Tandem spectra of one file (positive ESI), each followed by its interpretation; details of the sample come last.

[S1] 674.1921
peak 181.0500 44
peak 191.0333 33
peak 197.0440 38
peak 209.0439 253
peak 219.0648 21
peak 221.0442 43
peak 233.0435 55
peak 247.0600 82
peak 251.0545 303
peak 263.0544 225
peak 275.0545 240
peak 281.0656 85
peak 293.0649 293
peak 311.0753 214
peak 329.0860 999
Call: Composition C28H36NO18+; not identified further. Confidence 0.96. Observed at 205 s.
Fragment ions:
329.0860: C14H17O9+
311.0753: C14H15O8+
293.0649: C14H13O7+
281.0656: C13H13O7+
275.0545: C14H11O6+
263.0544: C13H11O6+
251.0545: C12H11O6+
247.0600: C13H11O5+
221.0442: C11H9O5+
209.0439: C10H9O5+
181.0500: C9H9O4+

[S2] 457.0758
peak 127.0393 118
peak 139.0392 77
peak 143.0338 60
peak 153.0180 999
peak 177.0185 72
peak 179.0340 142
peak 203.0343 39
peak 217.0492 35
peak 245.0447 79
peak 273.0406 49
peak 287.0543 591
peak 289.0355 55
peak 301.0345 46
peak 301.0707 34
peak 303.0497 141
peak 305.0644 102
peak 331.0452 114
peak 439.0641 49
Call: Ion C22H17O11+, likely [M+H]+ of C22H16O11; structure open. Confidence 0.90. Observed at 117 s.
Fragment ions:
331.0452: C16H11O8+
303.0497: C15H11O7+
301.0345: C15H9O7+
287.0543: C15H11O6+
245.0447: C13H9O5+
179.0340: C9H7O4+
177.0185: C9H5O4+
153.0180: C7H5O4+
143.0338: C6H7O4+
139.0392: C7H7O3+
127.0393: C6H7O3+

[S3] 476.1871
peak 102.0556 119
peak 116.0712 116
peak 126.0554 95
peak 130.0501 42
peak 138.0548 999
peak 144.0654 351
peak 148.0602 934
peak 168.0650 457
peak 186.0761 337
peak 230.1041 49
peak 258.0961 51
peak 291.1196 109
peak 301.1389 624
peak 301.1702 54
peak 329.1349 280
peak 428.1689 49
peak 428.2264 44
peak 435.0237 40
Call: Neutral formula C19H29N3O11 ([M+H]+); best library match (anNAM)-Ae, SMILES N(C(=O)C(C)OC1C(O)C2COC(O2)C1NC(C)=O)C(C)C(=O)NC(CCC(=O)O)C(=O)O. Belongs to Organic acids and derivatives > Carboxylic acids and derivatives. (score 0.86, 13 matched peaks). Observed at 186 s.
Fragment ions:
329.1349: C14H21N2O7+ (*C(=O)C(C)NC(=O)C(C)OC1C(O)C2COC(O2)C1NC(C)=O)
301.1389: C13H21N2O6+ (*C(C)NC(=O)C(C)OC1C(O)C2COC(O2)C1NC(C)=O)
186.0761: C8H12NO4+ (*C1C(O)C2COC(O2)C1NC(C)=O)
168.0650: C8H10NO3+
148.0602: C5H10NO4+ (*NC(CCC(=O)O)C(=O)O)
144.0654: C6H10NO3+
138.0548: C7H8NO2+
130.0501: C5H8NO3+
126.0554: C6H8NO2+
116.0712: C5H10NO2+
102.0556: C4H8NO2+

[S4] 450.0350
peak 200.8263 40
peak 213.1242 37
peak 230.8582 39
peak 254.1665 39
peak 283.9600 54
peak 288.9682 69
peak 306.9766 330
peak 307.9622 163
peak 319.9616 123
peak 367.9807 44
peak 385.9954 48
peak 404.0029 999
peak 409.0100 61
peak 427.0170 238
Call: No confident match or formula. Observed at 147 s.

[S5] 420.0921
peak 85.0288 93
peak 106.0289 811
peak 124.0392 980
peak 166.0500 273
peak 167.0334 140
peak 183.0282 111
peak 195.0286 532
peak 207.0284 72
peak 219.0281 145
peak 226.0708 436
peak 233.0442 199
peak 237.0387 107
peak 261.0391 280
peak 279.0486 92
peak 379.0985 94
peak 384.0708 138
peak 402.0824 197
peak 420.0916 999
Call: Precursor ion composition C19H18NO10+; no structure assigned. Observed at 234 s.
Fragment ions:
420.0916: C19H18NO10+ precursor
402.0824: C19H16NO9+ (H2O lost)
384.0708: C19H14NO8+ (2 H2O lost)
261.0391: C13H9O6+
237.0387: C11H9O6+
233.0442: C12H9O5+
226.0708: C10H12NO5+
219.0281: C11H7O5+
207.0284: C10H7O5+
195.0286: C9H7O5+
183.0282: C8H7O5+
167.0334: C8H7O4+
166.0500: C8H8NO3+
124.0392: C6H6NO2+
106.0289: C6H4NO+
85.0288: C4H5O2+

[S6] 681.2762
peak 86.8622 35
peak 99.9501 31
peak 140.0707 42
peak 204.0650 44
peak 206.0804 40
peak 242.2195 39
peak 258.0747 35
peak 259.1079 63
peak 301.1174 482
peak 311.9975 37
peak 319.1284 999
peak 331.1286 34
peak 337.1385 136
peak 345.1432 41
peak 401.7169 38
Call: Unknown. Observed at 260 s.

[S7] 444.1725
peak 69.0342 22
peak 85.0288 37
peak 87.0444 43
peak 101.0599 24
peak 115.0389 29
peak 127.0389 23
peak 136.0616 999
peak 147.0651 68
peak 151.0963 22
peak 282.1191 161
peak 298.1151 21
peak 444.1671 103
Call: Ion C17H26N5O9+, likely [M+H]+ of C17H25N5O9; structure open. Class: Purine nucleosides. Confidence 0.95. Observed at 116 s.
Candidates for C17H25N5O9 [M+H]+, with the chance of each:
0.05 COC1C(OC2OC(CO)C(O)C(O)C2O)C(CO)OC1n1cnc2c(N)ncnc21 (in silico)
0.05 COC1C(CO)OC(n2cnc3c(N)ncnc32)C1OC1OC(CO)C(O)C(O)C1O (in silico)
0.90 something else
Fragment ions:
282.1191: C11H16N5O4+
147.0651: C6H11O4+
136.0616: C5H6N5+
87.0444: C4H7O2+

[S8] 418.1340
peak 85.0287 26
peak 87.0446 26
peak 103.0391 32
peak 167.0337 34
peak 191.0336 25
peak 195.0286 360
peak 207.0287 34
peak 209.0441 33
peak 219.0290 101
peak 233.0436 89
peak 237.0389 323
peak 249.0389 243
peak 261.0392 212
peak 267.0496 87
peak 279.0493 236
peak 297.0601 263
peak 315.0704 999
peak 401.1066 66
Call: Ion C17H24NO11+, likely [M+NH4]+ of C17H20O11; structure open. Confidence 0.95. Observed at 226 s.
Fragment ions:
315.0704: C13H15O9+
297.0601: C13H13O8+
267.0496: C12H11O7+
237.0389: C11H9O6+
219.0290: C11H7O5+
195.0286: C9H7O5+

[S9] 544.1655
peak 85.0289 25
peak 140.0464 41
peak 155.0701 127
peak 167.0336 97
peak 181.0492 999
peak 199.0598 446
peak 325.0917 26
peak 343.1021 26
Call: Composition C23H30NO14+; not identified further. Class: Tannins. Confidence 1.00. Observed at 257 s.
Fragment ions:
199.0598: C9H11O5+
181.0492: C9H9O4+
167.0336: C8H7O4+
155.0701: C8H11O3+

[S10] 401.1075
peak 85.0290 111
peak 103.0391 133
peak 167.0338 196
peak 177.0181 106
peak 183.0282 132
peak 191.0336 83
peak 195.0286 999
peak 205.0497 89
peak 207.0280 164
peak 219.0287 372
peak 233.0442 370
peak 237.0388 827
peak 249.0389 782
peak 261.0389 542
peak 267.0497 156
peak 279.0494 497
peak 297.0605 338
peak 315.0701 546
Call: Ion C17H21O11+, likely [M+H]+ of C17H20O11; structure open. Confidence 0.95. Observed at 226 s.
Fragment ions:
297.0605: C13H13O8+
279.0494: C13H11O7+
267.0497: C12H11O7+
249.0389: C12H9O6+
237.0388: C11H9O6+
233.0442: C12H9O5+
219.0287: C11H7O5+
207.0280: C10H7O5+
205.0497: C11H9O4+
195.0286: C9H7O5+
191.0336: C10H7O4+
183.0282: C8H7O5+
177.0181: C9H5O4+
167.0338: C8H7O4+
103.0391: C4H7O3+
85.0290: C4H5O2+

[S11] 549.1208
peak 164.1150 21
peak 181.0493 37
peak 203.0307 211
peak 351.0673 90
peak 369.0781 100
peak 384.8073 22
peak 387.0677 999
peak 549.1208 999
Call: Ion C23H26NaO14+, likely [M+Na]+ of C23H26O14; structure open. Confidence 1.00. Observed at 258 s.
Candidates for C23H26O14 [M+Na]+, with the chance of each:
0.14 COc1cc(C(=O)Oc2cc(O)cc(O)c2CC(=O)OC2OC(CO)C(O)C(O)C2O)cc(OC)c1O (in silico)
0.07 COc1cc(C(=O)Oc2cc(OC3OC(CO)C(O)C(O)C3O)cc(O)c2CC(=O)O)cc(OC)c1O (in silico)
0.79 something else
Fragment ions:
549.1208: C23H26NaO14+ precursor
387.0677: C17H16NaO9+
203.0307: C9H8NaO4+

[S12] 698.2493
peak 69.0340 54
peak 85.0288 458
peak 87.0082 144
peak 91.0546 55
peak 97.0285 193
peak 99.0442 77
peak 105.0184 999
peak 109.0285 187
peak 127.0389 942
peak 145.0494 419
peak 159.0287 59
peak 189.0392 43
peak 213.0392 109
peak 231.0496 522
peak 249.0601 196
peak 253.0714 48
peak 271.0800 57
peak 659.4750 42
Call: Composition C28H44NO19+; not identified further. Confidence 0.99. Observed at 238 s.
Fragment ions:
253.0714: C12H13O6+
249.0601: C9H13O8+
231.0496: C9H11O7+
213.0392: C9H9O6+
189.0392: C7H9O6+
159.0287: C6H7O5+
145.0494: C6H9O4+
127.0389: C6H7O3+
109.0285: C6H5O2+
105.0184: C3H5O4+
99.0442: C5H7O2+
97.0285: C5H5O2+
91.0546: C7H7+
87.0082: C3H3O3+
85.0288: C4H5O2+
69.0340: C4H5O+

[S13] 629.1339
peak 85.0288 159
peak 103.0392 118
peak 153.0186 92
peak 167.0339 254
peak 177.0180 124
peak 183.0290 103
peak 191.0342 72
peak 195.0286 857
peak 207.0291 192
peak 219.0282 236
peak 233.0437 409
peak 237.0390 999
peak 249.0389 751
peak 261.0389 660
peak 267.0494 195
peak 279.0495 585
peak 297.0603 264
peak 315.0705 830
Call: Composition C26H29O18+; not identified further. Confidence 0.99. Observed at 117 s.
Fragment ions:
315.0705: C13H15O9+
297.0603: C13H13O8+
279.0495: C13H11O7+
267.0494: C12H11O7+
261.0389: C13H9O6+
249.0389: C12H9O6+
237.0390: C11H9O6+
233.0437: C12H9O5+
219.0282: C11H7O5+
207.0291: C10H7O5+
195.0286: C9H7O5+
191.0342: C10H7O4+
183.0290: C8H7O5+
177.0180: C9H5O4+
167.0339: C8H7O4+
153.0186: C7H5O4+
103.0392: C4H7O3+
85.0288: C4H5O2+

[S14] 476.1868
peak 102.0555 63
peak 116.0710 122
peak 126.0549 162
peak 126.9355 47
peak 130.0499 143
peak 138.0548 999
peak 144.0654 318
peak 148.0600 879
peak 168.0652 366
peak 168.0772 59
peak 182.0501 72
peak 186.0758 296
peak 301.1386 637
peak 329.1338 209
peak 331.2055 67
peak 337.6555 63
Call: Formula C19H29N3O11, ion [M+H]+. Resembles (anNAM)-Ae (CC(=O)NC1C2OCC(O2)C(O)C1OC(C)C(=O)NC(C)C(=O)NC(CCC(=O)O)C(=O)O) but not peak for peak; possibly an isomer. Compound class: Organic acids and derivatives > Carboxylic acids and derivatives. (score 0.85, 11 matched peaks). Observed at 123 s.
Fragment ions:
329.1338: C14H21N2O7+
301.1386: C13H21N2O6+
186.0758: C8H12NO4+
168.0652: C8H10NO3+
148.0600: C5H10NO4+
144.0654: C6H10NO3+
138.0548: C7H8NO2+
130.0499: C5H8NO3+
126.0549: C6H8NO2+
116.0710: C5H10NO2+
102.0555: C4H8NO2+

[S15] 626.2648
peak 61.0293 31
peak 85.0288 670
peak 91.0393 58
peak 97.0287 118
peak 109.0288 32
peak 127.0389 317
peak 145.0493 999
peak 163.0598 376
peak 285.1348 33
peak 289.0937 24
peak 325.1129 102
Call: Composition C26H44NO16+; not identified further. Class: Organooxygen compounds. Confidence 1.00. Observed at 239 s.
Fragment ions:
325.1129: C12H21O10+
163.0598: C6H11O5+
145.0493: C6H9O4+
127.0389: C6H7O3+
97.0287: C5H5O2+
91.0393: C3H7O3+
85.0288: C4H5O2+

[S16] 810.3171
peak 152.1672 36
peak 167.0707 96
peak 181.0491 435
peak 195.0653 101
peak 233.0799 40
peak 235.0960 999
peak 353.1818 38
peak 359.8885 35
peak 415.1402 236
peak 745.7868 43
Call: Ion C38H52NO18+, likely [M+NH4]+ of C38H48O18; structure open. Confidence 0.97. Observed at 279 s.
Fragment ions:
235.0960: C13H15O4+
195.0653: C10H11O4+
181.0491: C9H9O4+
167.0707: C9H11O3+

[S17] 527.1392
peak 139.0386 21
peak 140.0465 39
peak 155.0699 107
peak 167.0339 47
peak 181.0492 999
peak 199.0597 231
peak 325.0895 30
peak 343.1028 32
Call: Ion C23H27O14+, likely [M+H]+ of C23H26O14; structure open. Confidence 0.99. Observed at 258 s.
Fragment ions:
199.0597: C9H11O5+
181.0492: C9H9O4+
167.0339: C8H7O4+
155.0699: C8H11O3+

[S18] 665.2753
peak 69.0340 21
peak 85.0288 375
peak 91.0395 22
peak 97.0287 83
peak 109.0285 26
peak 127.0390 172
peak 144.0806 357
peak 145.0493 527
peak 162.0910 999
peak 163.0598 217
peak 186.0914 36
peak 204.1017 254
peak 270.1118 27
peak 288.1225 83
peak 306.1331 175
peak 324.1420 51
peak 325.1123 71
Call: Ion C28H45N2O16+, likely [M+NH4]+ of C28H41NO16; structure open. Class: Organooxygen compounds. Confidence 0.99. Observed at 248 s.
Fragment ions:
325.1123: C12H21O10+
306.1331: C16H20NO5+
288.1225: C16H18NO4+
204.1017: C12H14NO2+
163.0598: C6H11O5+
162.0910: C10H12NO+
145.0493: C6H9O4+
144.0806: C10H10N+
127.0390: C6H7O3+
97.0287: C5H5O2+
85.0288: C4H5O2+

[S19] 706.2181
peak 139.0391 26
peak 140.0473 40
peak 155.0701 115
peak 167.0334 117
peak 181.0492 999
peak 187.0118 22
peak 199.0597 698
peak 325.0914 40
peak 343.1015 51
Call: Ion C29H40NO19+, likely [M+NH4]+ of C29H36O19; structure open. Confidence 0.97. Observed at 242 s.
Fragment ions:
343.1015: C15H19O9+
325.0914: C15H17O8+
199.0597: C9H11O5+
181.0492: C9H9O4+
167.0334: C8H7O4+
155.0701: C8H11O3+

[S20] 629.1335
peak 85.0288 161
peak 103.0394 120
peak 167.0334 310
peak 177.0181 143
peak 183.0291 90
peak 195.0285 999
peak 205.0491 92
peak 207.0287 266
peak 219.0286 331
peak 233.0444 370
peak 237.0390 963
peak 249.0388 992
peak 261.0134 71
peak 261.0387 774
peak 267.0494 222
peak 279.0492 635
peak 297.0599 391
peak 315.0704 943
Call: Composition C26H29O18+; not identified further. Confidence 0.99. Observed at 151 s.
Fragment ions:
315.0704: C13H15O9+
297.0599: C13H13O8+
279.0492: C13H11O7+
267.0494: C12H11O7+
261.0387: C13H9O6+
249.0388: C12H9O6+
237.0390: C11H9O6+
233.0444: C12H9O5+
219.0286: C11H7O5+
207.0287: C10H7O5+
205.0491: C11H9O4+
195.0285: C9H7O5+
183.0291: C8H7O5+
177.0181: C9H5O4+
167.0334: C8H7O4+
103.0394: C4H7O3+
85.0288: C4H5O2+

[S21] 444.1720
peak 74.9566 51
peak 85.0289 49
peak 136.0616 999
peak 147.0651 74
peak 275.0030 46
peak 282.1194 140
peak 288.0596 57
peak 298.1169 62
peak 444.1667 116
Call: Ion C17H26N5O9+, likely [M+H]+ of C17H25N5O9; structure open. Class: Purine nucleosides. Confidence 0.94. Observed at 138 s.
Candidates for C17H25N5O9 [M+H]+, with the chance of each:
0.05 COC1C(OC2OC(CO)C(O)C(O)C2O)C(CO)OC1n1cnc2c(N)ncnc21 (in silico)
0.05 COC1C(CO)OC(n2cnc3c(N)ncnc32)C1OC1OC(CO)C(O)C(O)C1O (in silico)
0.90 something else
Fragment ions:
282.1194: C11H16N5O4+
147.0651: C6H11O4+
136.0616: C5H6N5+
85.0289: C4H5O2+

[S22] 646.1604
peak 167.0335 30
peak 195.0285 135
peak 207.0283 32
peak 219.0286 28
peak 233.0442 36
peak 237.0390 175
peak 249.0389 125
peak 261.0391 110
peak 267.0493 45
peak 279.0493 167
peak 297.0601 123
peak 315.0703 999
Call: Composition C26H32NO18+; not identified further. Confidence 0.98. Observed at 151 s.
Fragment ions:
315.0703: C13H15O9+
297.0601: C13H13O8+
279.0493: C13H11O7+
267.0493: C12H11O7+
261.0391: C13H9O6+
249.0389: C12H9O6+
237.0390: C11H9O6+
195.0285: C9H7O5+

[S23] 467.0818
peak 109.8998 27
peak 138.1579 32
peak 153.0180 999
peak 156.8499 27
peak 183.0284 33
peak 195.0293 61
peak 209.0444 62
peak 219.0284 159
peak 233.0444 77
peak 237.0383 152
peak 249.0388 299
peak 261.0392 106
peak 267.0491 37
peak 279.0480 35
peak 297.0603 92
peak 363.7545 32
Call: Composition C20H19O13+; not identified further. Confidence 1.00. Observed at 226 s.
Fragment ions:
297.0603: C13H13O8+
261.0392: C13H9O6+
249.0388: C12H9O6+
233.0444: C12H9O5+
219.0284: C11H7O5+
209.0444: C10H9O5+
195.0293: C9H7O5+
153.0180: C7H5O4+

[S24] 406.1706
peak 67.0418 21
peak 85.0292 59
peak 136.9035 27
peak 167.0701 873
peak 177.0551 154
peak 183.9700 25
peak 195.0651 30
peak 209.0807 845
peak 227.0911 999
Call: Ion C17H28NO10+, likely [M+NH4]+ of C17H24O10; structure open. Class: Organooxygen compounds. Confidence 0.99. Observed at 223 s.
Candidates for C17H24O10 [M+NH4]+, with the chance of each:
0.16 COc1cc(CCC(=O)O)cc(OC)c1OC1OC(CO)C(O)C(O)C1O (in silico)
0.03 COc1cc(CCC(=O)OC2OC(CO)C(O)C(O)C2O)cc(OC)c1O (in silico)
0.81 something else
Fragment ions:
227.0911: C11H15O5+
209.0807: C11H13O4+
177.0551: C10H9O3+
167.0701: C9H11O3+
85.0292: C4H5O2+

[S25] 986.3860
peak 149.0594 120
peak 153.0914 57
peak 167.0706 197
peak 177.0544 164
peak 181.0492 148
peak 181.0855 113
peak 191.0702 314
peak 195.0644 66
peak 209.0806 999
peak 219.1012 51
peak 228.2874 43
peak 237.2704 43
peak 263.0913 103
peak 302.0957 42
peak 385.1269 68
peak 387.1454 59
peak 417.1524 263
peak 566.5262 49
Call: Composition C45H64NO23+; not identified further. Class: Lignan glycosides. Confidence 0.96. Observed at 261 s.
Fragment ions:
417.1524: C32H19N+•
302.0957: C23H12N+
263.0913: C14H15O5+
219.1012: C13H15O3+
209.0806: C11H13O4+
195.0644: C10H11O4+
191.0702: C11H11O3+
181.0855: C10H13O3+
181.0492: C9H9O4+
177.0544: C10H9O3+
167.0706: C9H11O3+
153.0914: C9H13O2+
149.0594: C9H9O2+

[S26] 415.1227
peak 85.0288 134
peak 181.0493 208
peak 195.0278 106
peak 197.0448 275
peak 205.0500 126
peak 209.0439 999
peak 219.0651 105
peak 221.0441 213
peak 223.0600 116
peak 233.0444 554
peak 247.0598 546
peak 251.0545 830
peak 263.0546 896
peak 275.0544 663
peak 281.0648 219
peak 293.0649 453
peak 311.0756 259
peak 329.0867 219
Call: Ion C18H23O11+, likely [M+H]+ of C18H22O11; structure open. Confidence 0.96. Observed at 255 s.
Candidates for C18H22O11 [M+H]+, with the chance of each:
0.07 COc1c(O)cc2c(c1O)C1OC(COC(=O)CC(C)O)C(O)C(O)C1OC2=O (in silico)
0.06 COc1c(O)cc2c(c1O)C1OC(COC(=O)C(C)CO)C(O)C(O)C1OC2=O (in silico)
0.87 something else
Fragment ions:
329.0867: C14H17O9+ (C4H6O2 lost)
311.0756: C14H15O8+
293.0649: C14H13O7+
281.0648: C13H13O7+
263.0546: C13H11O6+
251.0545: C12H11O6+
247.0598: C13H11O5+
233.0444: C12H9O5+
223.0600: C11H11O5+
221.0441: C11H9O5+
219.0651: C12H11O4+
209.0439: C10H9O5+
205.0500: C11H9O4+
197.0448: C9H9O5+
181.0493: C9H9O4+
85.0288: C4H5O2+

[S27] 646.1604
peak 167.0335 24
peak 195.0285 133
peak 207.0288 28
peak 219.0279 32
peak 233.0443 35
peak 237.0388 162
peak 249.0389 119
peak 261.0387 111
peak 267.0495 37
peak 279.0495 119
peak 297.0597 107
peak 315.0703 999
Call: Composition C26H32NO18+; not identified further. Confidence 0.98. Observed at 118 s.
Fragment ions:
315.0703: C13H15O9+
297.0597: C13H13O8+
279.0495: C13H11O7+
261.0387: C13H9O6+
249.0389: C12H9O6+
237.0388: C11H9O6+
195.0285: C9H7O5+

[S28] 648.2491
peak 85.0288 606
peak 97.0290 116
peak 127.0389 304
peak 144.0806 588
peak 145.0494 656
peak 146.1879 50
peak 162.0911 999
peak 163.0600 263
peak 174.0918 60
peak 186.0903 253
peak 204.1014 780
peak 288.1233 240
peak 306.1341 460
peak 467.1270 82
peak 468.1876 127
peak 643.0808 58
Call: Composition C28H42NO16+; not identified further. Class: Organooxygen compounds. Confidence 0.99. Observed at 248 s.
Fragment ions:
468.1876: C22H30NO10+
306.1341: C16H20NO5+
288.1233: C16H18NO4+
204.1014: C12H14NO2+
174.0918: C11H12NO+
163.0600: C6H11O5+
162.0911: C10H12NO+
145.0494: C6H9O4+
144.0806: C10H10N+
127.0389: C6H7O3+
97.0290: C5H5O2+
85.0288: C4H5O2+

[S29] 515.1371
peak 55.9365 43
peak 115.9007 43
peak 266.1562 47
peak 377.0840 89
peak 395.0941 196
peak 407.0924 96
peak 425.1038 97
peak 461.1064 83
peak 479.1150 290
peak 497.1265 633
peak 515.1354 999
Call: Ion C20H28NaO14+, likely [M+Na]+ of C20H28O14; structure open. Class: Organooxygen compounds. Confidence 0.98. Observed at 200 s.
Candidates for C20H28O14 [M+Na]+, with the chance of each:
0.30 CC(=O)c1c(O)c(C2OC(CO)C(O)C(O)C2O)c(O)c(C2OC(CO)C(O)C(O)C2O)c1O
0.70 something else
Fragment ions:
515.1354: C20H28NaO14+ precursor
497.1265: C20H26NaO13+ (H2O lost)
395.0941: C16H20NaO10+
377.0840: C16H18NaO9+

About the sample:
Organism or sample type: Ardisia crenata
MS platform: Orbitrap Fusion
Setting: botanical garden, adult live plants
Material: stem
Data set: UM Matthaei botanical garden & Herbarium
